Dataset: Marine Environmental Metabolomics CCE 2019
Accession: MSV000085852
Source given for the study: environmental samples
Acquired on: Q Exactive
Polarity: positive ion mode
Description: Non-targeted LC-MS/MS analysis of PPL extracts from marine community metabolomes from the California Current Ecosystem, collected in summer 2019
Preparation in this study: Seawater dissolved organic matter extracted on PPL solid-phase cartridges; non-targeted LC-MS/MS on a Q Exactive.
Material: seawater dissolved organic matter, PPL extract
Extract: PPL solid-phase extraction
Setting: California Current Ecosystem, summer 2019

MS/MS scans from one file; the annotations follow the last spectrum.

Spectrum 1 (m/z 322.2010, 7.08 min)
93.070 : 54 C7H9+; 95.086 : 91 C7H11+; 107.086 : 80 C8H11+; 121.065 : 145 C8H9O+;
124.076 : 94; 133.101 : 51 C10H13+; 135.081 : 48 C9H11O+; 157.102 : 47;
163.075 : 94 C10H11O2+; 171.117 : 48 C13H15+; 177.091 : 95 C11H13O2+; 220.134 : 49 C13H18NO2+;
223.096 : 82 C12H15O4+ loss of C6H13N; 241.104 : 70; 259.133 : 105 C16H19O3+ loss of C2H9NO; 262.109 : 77;
262.141 : 62; 273.135 : 85; 276.164 : 58; 287.128 : 105;
287.164 : 164 C18H23O3+ loss of H2O + NH3; 290.104 : 56; 290.140 : 69; 304.159 : 107;
304.192 : 236 C18H26NO3+ loss of H2O; 305.138 : 209; 305.175 : 163 C18H25O4+ loss of NH3; 322.202 : 999 C18H28NO4+ precursor
Spectrum 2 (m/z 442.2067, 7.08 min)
117.091 : 999 C6H13O2+; 123.081 : 214 C8H11O+; 175.133 : 428 C9H19O3+; 227.107 : 187 C15H15O2+;
241.123 : 206 C16H17O2+; 245.117 : 192 C15H17O3+; 269.117 : 191; 287.128 : 264;
301.143 : 296 C18H21O4+; 305.138 : 211 C17H21O5+; 315.123 : 259 C18H19O5+; 315.159 : 189 C19H23O4+;
319.154 : 191 C18H23O5+; 329.138 : 314; 333.133 : 258; 347.149 : 454 C19H23O6+ loss of C2H9NO3;
357.132 : 194; 361.164 : 215; 365.159 : 275 C19H25O7+ loss of C2H7NO2; 375.143 : 386;
375.185 : 185; 379.175 : 335 C20H27O7+ loss of CH5NO2; 389.152 : 215; 389.202 : 239;
393.154 : 485; 407.166 : 492; 407.210 : 205; 425.178 : 246
Spectrum 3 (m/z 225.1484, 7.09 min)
81.071 : 60 C6H9+; 85.065 : 80 C5H9O+; 93.070 : 55 C7H9+; 95.086 : 100 C7H11+;
99.045 : 62 C5H7O2+; 105.070 : 68 C8H9+; 107.086 : 153 C8H11+; 109.102 : 999 C8H13+;
113.060 : 63 C6H9O2+; 119.086 : 93 C9H11+; 121.101 : 181 C9H13+; 123.081 : 51 C8H11O+;
127.112 : 48 C8H15O+ loss of C5H6O2; 131.086 : 71 C10H11+ loss of C3H10O3; 137.096 : 70 C9H13O+ loss of C4H8O2; 145.101 : 41 C11H13+ loss of C2H8O3;
147.117 : 222 C11H15+ loss of C2H6O3; 149.096 : 278 C10H13O+ loss of C3H8O2; 161.133 : 78 C12H17+ loss of CH2O2 + H2O; 165.091 : 232 C10H13O2+ loss of C3H8O;
165.127 : 123 C11H17O+ loss of C2H4O2; 171.117 : 40 C13H15+ loss of 3 H2O; 189.127 : 151 C13H17O+ loss of 2 H2O; 207.138 : 176 C13H19O2+ loss of H2O;
225.148 : 299 C13H21O3+ precursor
Spectrum 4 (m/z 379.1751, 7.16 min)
145.101 : 411 C11H13+; 157.101 : 559; 171.117 : 539 C13H15+; 173.096 : 462;
187.112 : 410 C13H15O+; 199.112 : 544 C14H15O+; 213.128 : 562 C15H17O+; 227.107 : 432 C15H15O2+;
227.142 : 392; 241.122 : 654; 255.138 : 675 C17H19O2+; 259.133 : 529 C16H19O3+;
269.117 : 449 C17H17O3+; 269.153 : 445; 273.148 : 532; 283.133 : 627 C18H19O3+ loss of C2H8O4;
287.087 : 402; 287.128 : 512 C17H19O4+ loss of C3H8O3; 287.164 : 480 C18H23O3+ loss of C2H4O4; 301.144 : 901 C18H21O4+ loss of C2H6O3;
315.159 : 768 C19H23O4+ loss of CH2O2 + H2O; 319.154 : 619 C18H23O5+ loss of C2H4O2; 329.139 : 506 C19H21O5+ loss of CH6O2; 333.170 : 725 C19H25O5+ loss of CH2O2;
343.154 : 707; 347.150 : 436 C19H23O6+ loss of CH4O; 361.164 : 729; 379.175 : 999 C20H27O7+ precursor
Spectrum 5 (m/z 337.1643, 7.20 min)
119.086 : 401 C9H11+; 145.101 : 460 C11H13+; 157.101 : 564; 159.117 : 399 C12H15+;
171.117 : 593 C13H15+; 173.096 : 418; 175.112 : 429 C12H15O+; 185.133 : 400 C14H17+;
187.112 : 405 C13H15O+; 189.091 : 469 C12H13O2+; 189.128 : 416 C13H17O+; 199.112 : 513 C14H15O+;
203.107 : 440 C13H15O2+; 213.127 : 557 C15H17O+; 217.122 : 534; 231.102 : 510 C14H15O3+;
231.137 : 732; 235.133 : 489 C14H19O3+; 241.123 : 421 C16H17O2+ loss of C2H8O4; 245.117 : 504;
245.154 : 575 C16H21O2+ loss of C2H4O4; 259.133 : 746 C16H19O3+ loss of C2H6O3; 273.149 : 777 C17H21O3+ loss of CH2O2 + H2O; 277.145 : 473 C16H21O4+ loss of C2H4O2;
291.160 : 708 C17H23O4+ loss of CH2O2; 301.144 : 473 C18H21O4+ loss of 2 H2O; 319.155 : 999 C18H23O5+ loss of H2O; 337.166 : 745 C18H25O6+ precursor
Spectrum 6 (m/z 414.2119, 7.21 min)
231.101 : 282; 241.123 : 332; 245.116 : 246; 255.138 : 272 C17H19O2+;
259.132 : 365; 269.118 : 250 C17H17O3+; 273.149 : 397 C17H21O3+; 283.133 : 261 C18H19O3+;
287.128 : 385 C17H19O4+; 291.160 : 253 C17H23O4+; 301.144 : 564 C18H21O4+; 305.139 : 371 C17H21O5+;
315.159 : 295; 319.117 : 320; 319.155 : 741 C18H23O5+ loss of C2H9NO3; 329.139 : 424 C19H21O5+ loss of CH11NO3;
333.133 : 235; 333.170 : 433 C19H25O5+ loss of CH7NO3; 337.128 : 322; 337.165 : 316 C18H25O6+ loss of C2H7NO2;
347.150 : 664 C19H23O6+ loss of CH9NO2; 351.181 : 432 C19H27O6+ loss of CH5NO2; 361.165 : 509 C20H25O6+ loss of 2 H2O + NH3; 365.122 : 336;
365.160 : 616 C19H25O7+ loss of CH7NO; 379.136 : 252; 379.176 : 999 C20H27O7+ loss of H2O + NH3; 397.191 : 394
Spectrum 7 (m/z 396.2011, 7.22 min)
171.117 : 185 C13H15+; 213.127 : 166 C15H17O+; 215.106 : 166 C14H15O2+; 227.107 : 175;
227.143 : 182; 241.122 : 238; 255.138 : 270 C17H19O2+; 259.133 : 167 C16H19O3+;
273.149 : 285 C17H21O3+; 283.133 : 237 C18H19O3+; 287.128 : 170 C17H19O4+; 287.164 : 243 C18H23O3+;
297.149 : 187 C19H21O3+ loss of CH9NO4; 301.144 : 480 C18H21O4+ loss of C2H9NO3; 315.159 : 472 C19H23O4+ loss of CH7NO3; 319.117 : 161;
319.154 : 351 C18H23O5+ loss of C2H7NO2; 329.138 : 332 C19H21O5+ loss of CH9NO2; 333.132 : 200; 333.170 : 468 C19H25O5+ loss of CH5NO2;
343.154 : 383; 343.191 : 175; 347.149 : 457 C19H23O6+ loss of CH7NO; 361.126 : 197;
361.164 : 999 C20H25O6+ loss of H2O + NH3; 361.201 : 170; 379.136 : 174; 379.175 : 816 C20H27O7+ loss of NH3
Spectrum 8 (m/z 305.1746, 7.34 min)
119.086 : 92 C9H11+; 133.101 : 90 C10H13+; 145.101 : 87 C11H13+; 157.101 : 145;
159.117 : 110 C12H15+; 161.096 : 97 C11H13O+; 171.117 : 166 C13H15+; 173.096 : 999;
175.112 : 95 C12H15O+; 185.096 : 112 C13H13O+; 187.111 : 87 C13H15O+; 199.112 : 136 C14H15O+;
199.148 : 97 C15H19+; 201.128 : 151 C14H17O+; 203.106 : 100 C13H15O2+; 217.122 : 109 C14H17O2+ loss of C4H8O2;
227.107 : 114 C15H15O2+ loss of C3H10O2; 227.143 : 167 C16H19O+ loss of C2H6O3; 231.101 : 98; 241.158 : 125;
245.118 : 162 C15H17O3+ loss of C3H8O; 245.154 : 379 C16H21O2+ loss of C2H4O2; 259.133 : 119 C16H19O3+ loss of C2H6O; 259.170 : 165 C17H23O2+ loss of CH2O2;
269.154 : 119 C18H21O2+ loss of 2 H2O; 287.129 : 114; 287.164 : 327 C18H23O3+ loss of H2O; 305.176 : 415 C18H25O4+ precursor
Spectrum 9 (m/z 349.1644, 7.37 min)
133.101 : 360 C10H13+; 145.101 : 367 C11H13+; 157.101 : 401; 159.081 : 329 C11H11O+;
171.117 : 478 C13H15+; 173.096 : 373; 183.117 : 473 C14H15+; 187.112 : 420 C13H15O+;
197.132 : 372 C15H17+; 201.127 : 362; 211.112 : 370 C15H15O+; 215.107 : 480 C14H15O2+;
225.127 : 467 C16H17O+; 229.122 : 574 C15H17O2+; 243.138 : 651 C16H19O2+; 257.117 : 409 C16H17O3+ loss of C3H8O3;
257.153 : 587 C17H21O2+ loss of C2H4O4; 271.134 : 756 C17H19O3+ loss of C2H6O3; 285.149 : 636 C18H21O3+ loss of CH2O2 + H2O; 289.144 : 447 C17H21O4+ loss of C2H4O2;
299.129 : 340 C18H19O4+ loss of CH6O2; 303.160 : 753 C18H23O4+ loss of CH2O2; 313.143 : 415 C19H21O4+ loss of 2 H2O; 313.180 : 408;
317.140 : 384 C18H21O5+ loss of CH4O; 331.154 : 864 C19H23O5+ loss of H2O; 331.191 : 501; 349.165 : 999 C19H25O6+ precursor
Spectrum 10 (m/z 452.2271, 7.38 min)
107.086 : 255 C8H11+; 109.065 : 241 C7H9O+; 119.086 : 302 C9H11+; 135.081 : 249 C9H11O+;
173.096 : 226; 283.134 : 260; 283.169 : 225 C19H23O2+; 297.112 : 232;
297.149 : 334; 311.164 : 333 C20H23O3+; 315.160 : 245 C19H23O4+; 329.176 : 352 C20H25O4+;
339.159 : 522 C21H23O4+; 343.154 : 273; 343.191 : 238 C21H27O4+; 353.174 : 246;
357.170 : 610 C21H25O5+ loss of C2H9NO3; 367.156 : 272 C22H23O5+ loss of CH11NO3; 371.187 : 505 C22H27O5+ loss of CH7NO3; 375.182 : 353 C21H27O6+ loss of C2H7NO2;
385.168 : 429; 389.158 : 247; 389.200 : 425; 399.178 : 676;
403.180 : 529; 417.150 : 275; 417.193 : 999 C23H29O7+ loss of H2O + NH3; 435.207 : 585
Spectrum 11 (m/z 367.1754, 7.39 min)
119.086 : 544 C9H11+; 145.101 : 452 C11H13+; 157.101 : 581; 159.117 : 539 C12H15+;
161.096 : 460 C11H13O+; 173.096 : 588; 183.117 : 436 C14H15+; 187.112 : 680 C13H15O+;
201.091 : 561 C13H13O2+; 201.128 : 556 C14H17O+; 215.107 : 633 C14H15O2+; 229.122 : 865 C15H17O2+;
233.116 : 433; 243.137 : 730; 247.132 : 432; 257.118 : 701 C16H17O3+;
261.148 : 472 C16H21O3+; 271.133 : 534 C17H19O3+ loss of C2H8O4; 275.128 : 545 C16H19O4+ loss of C3H8O3; 289.144 : 999 C17H21O4+ loss of C2H6O3;
303.159 : 662 C18H23O4+ loss of CH2O2 + H2O; 317.139 : 617 C18H21O5+ loss of CH6O2; 321.170 : 540 C18H25O5+ loss of CH2O2; 331.154 : 523 C19H23O5+ loss of 2 H2O;
332.157 : 456; 335.148 : 615; 349.164 : 558; 350.167 : 560
Spectrum 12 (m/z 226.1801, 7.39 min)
79.055 : 83 C6H7+; 81.071 : 305 C6H9+; 83.086 : 231 C6H11+; 93.070 : 108 C7H9+;
95.086 : 262 C7H11+; 97.065 : 83 C6H9O+; 97.102 : 170 C7H13+; 100.076 : 48 C5H10NO+;
107.086 : 203 C8H11+; 109.102 : 65 C8H13+; 110.097 : 59 C7H12N+; 111.081 : 63 C7H11O+;
114.092 : 71 C6H12NO+; 121.101 : 179 C9H13+; 124.112 : 68 C8H14N+; 125.096 : 44 C8H13O+;
131.086 : 54 C10H11+ loss of C3H13NO2; 135.117 : 57 C10H15+ loss of C3H9NO2; 138.128 : 66 C9H16N+ loss of C4H8O2; 163.148 : 360 C12H19+ loss of CH5NO2;
173.133 : 117 C13H17+ loss of 2 H2O + NH3; 180.175 : 878 C12H22N+ loss of CH2O2; 181.159 : 108 C12H21O+ loss of CH3NO; 190.160 : 44 C13H20N+ loss of 2 H2O;
198.185 : 98; 208.170 : 168 C13H22NO+ loss of H2O; 226.180 : 999 C13H24NO2+ precursor
Spectrum 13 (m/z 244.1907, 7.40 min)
81.070 : 79 C6H9+; 83.086 : 63 C6H11+; 95.086 : 73 C7H11+; 97.102 : 50 C7H13+;
107.086 : 66 C8H11+; 121.101 : 58 C9H13+; 163.148 : 154 C12H19+ loss of CH7NO3; 173.133 : 50 C13H17+ loss of H9NO3;
180.175 : 298 C12H22N+ loss of CH2O2 + H2O; 181.159 : 51 C12H21O+ loss of CH5NO2; 198.185 : 49 C12H24NO+ loss of CH2O2; 208.170 : 104 C13H22NO+ loss of 2 H2O;
226.180 : 999 C13H24NO2+ loss of H2O
Spectrum 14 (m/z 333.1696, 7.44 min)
119.086 : 223 C9H11+; 135.081 : 226 C9H11O+; 145.101 : 268 C11H13+; 157.101 : 289;
159.117 : 272 C12H15+; 171.117 : 291 C13H15+; 173.133 : 268 C13H17+; 183.117 : 227 C14H15+;
185.096 : 271 C13H13O+; 185.132 : 282 C14H17+; 199.112 : 239 C14H15O+; 209.133 : 200 C16H17+;
213.092 : 199 C14H13O2+; 213.128 : 300 C15H17O+; 227.107 : 246 C15H15O2+; 227.143 : 340 C16H19O+;
241.122 : 280 C16H17O2+ loss of C3H8O3; 241.159 : 305 C17H21O+ loss of C2H4O4; 245.153 : 214 C16H21O2+ loss of C3H4O3; 255.138 : 364 C17H19O2+ loss of C2H6O3;
269.154 : 470 C18H21O2+ loss of CH2O2 + H2O; 273.111 : 260; 273.149 : 323 C17H21O3+ loss of C2H4O2; 287.165 : 577 C18H23O3+ loss of CH2O2;
297.149 : 271 C19H21O3+ loss of 2 H2O; 301.145 : 221 C18H21O4+ loss of CH4O; 315.160 : 673 C19H23O4+ loss of H2O; 333.170 : 999 C19H25O5+ precursor
Spectrum 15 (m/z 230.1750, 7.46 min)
81.070 : 60 C6H9+; 93.070 : 57 C7H9+; 95.086 : 44 C7H11+; 97.065 : 72 C6H9O+;
107.086 : 80 C8H11+; 135.117 : 331 C10H15+ loss of C2H9NO3; 152.143 : 184 C10H18N+ loss of C2H6O3; 153.127 : 211 C10H17O+ loss of C2H7NO2;
163.112 : 72 C11H15O+ loss of CH9NO2; 170.154 : 63 C10H20NO+ loss of C2H4O2; 180.138 : 101 C11H18NO+ loss of CH6O2; 195.138 : 46 C12H19O2+ loss of H2O + NH3;
198.149 : 999 C11H20NO2+ loss of CH4O
Spectrum 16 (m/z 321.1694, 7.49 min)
119.086 : 268 C9H11+; 145.101 : 354 C11H13+; 157.101 : 337; 159.081 : 270 C11H11O+;
159.117 : 324 C12H15+; 161.096 : 271 C11H13O+; 171.117 : 312 C13H15+; 173.096 : 377;
173.133 : 311 C13H17+; 187.112 : 300 C13H15O+; 197.133 : 305 C15H17+; 201.091 : 369 C13H13O2+;
201.127 : 373 C14H17O+; 215.107 : 465 C14H15O2+; 215.143 : 445 C15H19O+; 229.122 : 350 C15H17O2+ loss of C3H8O3;
243.102 : 329 C15H15O3+ loss of C3H10O2; 243.138 : 459 C16H19O2+ loss of C2H6O3; 257.154 : 580 C17H21O2+ loss of CH2O2 + H2O; 261.113 : 403 C15H17O4+ loss of C3H8O;
261.149 : 409 C16H21O3+ loss of C2H4O2; 275.128 : 278 C16H19O4+ loss of C2H6O; 275.164 : 578 C17H23O3+ loss of CH2O2; 285.149 : 348 C18H21O3+ loss of 2 H2O;
289.144 : 243 C17H21O4+ loss of CH4O; 303.123 : 269; 303.159 : 744 C18H23O4+ loss of H2O; 321.170 : 999 C18H25O5+ precursor
Spectrum 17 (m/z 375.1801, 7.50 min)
93.070 : 208 C7H9+; 119.086 : 244 C9H11+; 145.101 : 216 C11H13+; 157.101 : 216;
169.101 : 225 C13H13+; 171.117 : 239 C13H15+; 183.117 : 207 C14H15+; 185.132 : 192 C14H17+;
209.133 : 218 C16H17+; 211.112 : 216 C15H15O+; 213.127 : 195 C15H17O+; 223.113 : 192 C16H15O+;
227.108 : 237 C15H15O2+; 241.123 : 237 C16H17O2+; 251.143 : 216 C18H19O+; 255.101 : 206;
255.141 : 208; 269.119 : 201; 269.154 : 340 C18H21O2+; 283.133 : 216 C18H19O3+ loss of C3H8O3;
283.169 : 248 C19H23O2+ loss of C2H4O4; 297.148 : 348 C19H21O3+ loss of C2H6O3; 311.164 : 363 C20H23O3+ loss of CH2O2 + H2O; 315.159 : 310 C19H23O4+ loss of C2H4O2;
329.175 : 450 C20H25O4+ loss of CH2O2; 339.159 : 240; 357.169 : 444; 375.180 : 999 C21H27O6+ precursor
Spectrum 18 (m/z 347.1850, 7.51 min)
119.086 : 285 C9H11+; 133.101 : 261 C10H13+; 145.101 : 284 C11H13+; 157.101 : 352;
171.117 : 324 C13H15+; 173.096 : 281; 183.117 : 282 C14H15+; 197.132 : 264 C15H17+;
199.111 : 358 C14H15O+; 213.128 : 256 C15H17O+; 227.107 : 390 C15H15O2+; 227.143 : 253 C16H19O+;
241.123 : 390 C16H17O2+; 241.159 : 321 C17H21O+; 255.139 : 351 C17H19O2+ loss of C3H8O3; 269.117 : 325 C17H17O3+ loss of C3H10O2;
269.153 : 343; 283.134 : 279 C18H19O3+ loss of C2H8O2; 283.169 : 521 C19H23O2+ loss of CH2O2 + H2O; 287.128 : 386 C17H19O4+ loss of C3H8O;
287.165 : 336 C18H23O3+ loss of C2H4O2; 301.144 : 416 C18H21O4+ loss of C2H6O; 301.180 : 525 C19H25O3+ loss of CH2O2; 311.164 : 354 C20H23O3+ loss of 2 H2O;
315.123 : 243; 329.138 : 428; 329.175 : 839 C20H25O4+ loss of H2O; 347.186 : 999 C20H27O5+ precursor
Spectrum 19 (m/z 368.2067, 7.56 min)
171.117 : 134 C13H15+; 173.097 : 131; 185.132 : 127 C14H17+; 213.128 : 132;
227.143 : 150 C16H19O+; 231.102 : 151; 231.138 : 167 C15H19O2+; 245.117 : 127;
245.154 : 307 C16H21O2+; 255.138 : 161 C17H19O2+; 259.133 : 135 C16H19O3+; 259.169 : 218;
269.154 : 140 C18H21O2+ loss of CH9NO4; 273.113 : 154 C16H17O4+ loss of C3H13NO2; 273.149 : 325 C17H21O3+ loss of C2H9NO3; 287.164 : 463 C18H23O3+ loss of CH7NO3;
291.123 : 190 C16H19O5+ loss of C3H11NO; 291.159 : 212 C17H23O4+ loss of C2H7NO2; 301.144 : 211 C18H21O4+ loss of CH9NO2; 305.138 : 203 C17H21O5+ loss of C2H9NO;
305.175 : 391 C18H25O4+ loss of CH5NO2; 315.159 : 314 C19H23O4+ loss of 2 H2O + NH3; 319.117 : 159; 319.154 : 274 C18H23O5+ loss of CH7NO;
333.133 : 192; 333.170 : 834 C19H25O5+ loss of H2O + NH3; 351.142 : 234; 351.180 : 999 C19H27O6+ loss of NH3
Spectrum 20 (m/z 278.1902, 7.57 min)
81.071 : 29 C6H9+; 84.081 : 72 C5H10N+; 91.055 : 328 C7H7+; 95.086 : 59 C7H11+;
105.070 : 283 C8H9+; 117.070 : 257 C9H9+; 123.081 : 34; 129.070 : 25 C10H9+;
141.091 : 49; 155.085 : 87 C12H11+; 178.077 : 33; 179.086 : 24 C14H11+ loss of C6H13N;
190.122 : 32; 191.086 : 158 C15H11+ loss of C5H13N; 201.112 : 21; 205.101 : 63 C16H13+ loss of C4H11N;
218.113 : 76; 233.133 : 457 C18H17+ loss of C2H7N; 246.112 : 180; 260.166 : 20;
261.149 : 33; 278.191 : 999 C20H24N+ precursor

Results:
1 (322.2010): The ion is C18H28NO4+.
2 (442.2067): C21H32NO9+; most likely C21H28O9 as [M+NH4]+. No structure assigned.
3 (225.1484): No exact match. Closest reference: 7-methylidene-10-oxo-4-propan-2-ylundec-5-enoic acid, C=C(C=CC(CCC(=O)O)C(C)C)CCC(C)=O ([M+H]+ 253.1798), shifted by -28.0313 (-C2H4). Ion C13H21O3+, neutral C13H20O3. The formula is firmer than the structure.
4 (379.1751): C20H27O7+; most likely C20H26O7 as [M+H]+. No structure assigned.
5 (337.1643): The ion is C18H25O6+.
6 (414.2119): C20H32NO8+; most likely C20H28O8 as [M+NH4]+. No structure assigned.
7 (396.2011): C20H30NO7+; most likely C20H26O7 as [M+NH4]+. No structure assigned.
8 (305.1746): The ion is C18H25O4+.
9 (349.1644): The ion is C19H25O6+.
10 (452.2271): C23H34NO8+; most likely C23H30O8 as [M+NH4]+. No structure assigned.
11 (367.1754): The ion is C19H27O7+.
12 (226.1801): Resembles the [M+H-H2O]+ spectrum of Brassylic acid (O=C(O)CCCCCCCCCCCC(=O)O, m/z 227.1642); the precursor differs by +HN -O. That gives C13H24NO2+. Most simply O replaced by NH (such as acid to amide), position undetermined. The formula is firmer than the structure. Co-elutes with 13, which gives this ion as a fragment: possibly formed in the source.
13 (244.1907): C13H26NO3+; most likely C13H25NO3 as [M+H]+. No structure assigned. Class: Fatty Acyls.
Structure candidates for C13H25NO3 [M+H]+, most likely first: 13-amino-13-oxotridecanoic acid, NC(=O)CCCCCCCCCCCC(=O)O (in silico) (21%); something else (79%)
14 (333.1696): The ion is C19H25O5+.
15 (230.1750): C12H24NO3+; most likely C12H23NO3 as [M+H]+. No structure assigned.
16 (321.1694): C18H25O5+; most likely C18H24O5 as [M+H]+. No structure assigned.
17 (375.1801): The ion is C21H27O6+.
18 (347.1850): The ion is C20H27O5+.
19 (368.2067): C19H30NO6+; most likely C19H26O6 as [M+NH4]+. No structure assigned.
20 (278.1902): The ion is C20H24N+. Class: Dibenzocycloheptenes.
